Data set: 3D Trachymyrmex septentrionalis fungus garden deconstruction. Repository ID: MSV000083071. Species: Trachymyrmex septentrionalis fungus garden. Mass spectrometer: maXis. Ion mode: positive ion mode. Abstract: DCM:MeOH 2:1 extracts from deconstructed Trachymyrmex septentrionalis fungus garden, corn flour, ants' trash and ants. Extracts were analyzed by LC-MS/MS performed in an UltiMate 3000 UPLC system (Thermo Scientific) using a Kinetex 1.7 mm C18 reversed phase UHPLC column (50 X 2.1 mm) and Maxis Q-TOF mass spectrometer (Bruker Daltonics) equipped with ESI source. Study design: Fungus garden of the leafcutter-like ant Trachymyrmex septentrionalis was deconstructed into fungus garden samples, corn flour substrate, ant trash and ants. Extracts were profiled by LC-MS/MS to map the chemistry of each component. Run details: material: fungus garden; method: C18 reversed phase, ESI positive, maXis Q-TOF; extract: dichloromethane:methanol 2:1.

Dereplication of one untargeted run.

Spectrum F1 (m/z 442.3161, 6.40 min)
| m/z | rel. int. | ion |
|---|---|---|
| 114.0547 | 5 | C5H8NO2+ |
| 123.1196 | 3 |  |
| 130.0845 | 12 |  |
| 137.0941 | 4 |  |
| 140.0705 | 9 | C7H10NO2+ |
| 142.0547 | 6 |  |
| 142.0857 | 6 | C7H12NO2+ |
| 143.0615 | 4 |  |
| 144.0667 | 4 | C6H10NO3+ |
| 150.0580 | 4 |  |
| 151.1566 | 4 |  |
| 156.0649 | 11 |  |
| 158.0844 | 11 |  |
| 159.0916 | 10 |  |
| 162.0755 | 6 |  |
| 165.1239 | 4 |  |
| 168.0649 | 5 |  |
| 169.0572 | 4 |  |
| 170.0713 | 4 |  |
| 175.1087 | 4 |  |
| 175.1429 | 3 |  |
| 184.0626 | 15 |  |
| 186.0765 | 100 | C8H12NO4+ |
| 187.0805 | 7 |  |
| 188.0931 | 5 | C8H14NO4+ |
| 198.0880 | 5 |  |
| 202.0668 | 9 |  |
| 204.0847 | 4 |  |
| 324.3252 | 35 | C21H42NO+ |
| 331.1828 | 4 |  |
| 378.3035 | 4 |  |
| 395.2441 | 4 |  |
| 396.3139 | 7 | C23H42NO4+ (CH2O2 lost) |
| 407.2908 | 9 |  |
| 414.3238 | 5 | C23H44NO5+ (CO lost) |
| 424.3177 | 5 |  |
Annotation: The ion is C24H44NO6+. Confidence 0.95.

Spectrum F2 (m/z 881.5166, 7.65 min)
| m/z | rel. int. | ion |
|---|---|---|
| 184.0756 | 5 |  |
| 263.2331 | 5 |  |
| 265.0079 | 6 | C6H11NaO8P+ |
| 283.0194 | 100 | C6H13NaO9P+ |
| 284.0209 | 10 |  |
| 285.0344 | 6 |  |
| 437.1877 | 4 |  |
| 599.5037 | 9 |  |
| 600.5058 | 8 |  |
| 621.4855 | 5 |  |
| 622.4850 | 3 |  |
| 881.5131 | 18 | precursor |
Annotation: Likely formula C45H79O13P ([M+Na]+, ion C45H79NaO13P+). Confidence 0.93.

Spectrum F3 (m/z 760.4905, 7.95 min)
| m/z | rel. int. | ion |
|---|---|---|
| 167.9791 | 10 |  |
| 184.0740 | 100 | C5H15NO4P+ |
| 185.0773 | 6 |  |
| 185.9932 | 4 |  |
| 239.2374 | 4 | C16H31O+ |
| 301.2092 | 3 |  |
| 313.2735 | 3 |  |
| 439.2250 | 4 | C23H36O6P+ |
| 461.2041 | 3 |  |
| 480.2454 | 5 |  |
| 504.2436 | 9 |  |
| 575.5004 | 17 |  |
| 576.4996 | 5 | C36H66NO4+ |
| 760.4872 | 39 | precursor |
Annotation: The ion is best explained as C43H71NO8P+.

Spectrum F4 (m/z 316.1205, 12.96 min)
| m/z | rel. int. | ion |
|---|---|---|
| 107.0496 | 11 | C7H7O+ |
| 113.9683 | 6 |  |
| 147.9229 | 8 |  |
| 203.1880 | 7 |  |
| 214.9103 | 7 |  |
| 242.8733 | 6 |  |
| 250.9349 | 10 |  |
| 260.0586 | 70 | C13H11ClN3O+ (C4H8 lost) |
| 262.0523 | 20 |  |
| 266.1423 | 7 | C17H18N2O+• |
| 267.8915 | 6 |  |
| 270.8598 | 6 |  |
| 272.8518 | 12 |  |
| 284.1348 | 6 |  |
| 285.8936 | 8 |  |
| 313.2621 | 6 |  |
| 316.1214 | 100 | precursor |
Annotation: Best structure, with high confidence: Bumetrizole, Cc1cc(-n2nc3ccc(Cl)cc3n2)c(O)c(C(C)(C)C)c1 (C17H18ClN3O, [M+H]+). Class: Azoles. Confidence 0.95.
Chance of each structure for C17H18ClN3O [M+H]+: Bumetrizole, Cc1cc(-n2nc3ccc(Cl)cc3n2)c(O)c(C(C)(C)C)c1 0.95; not listed 0.05
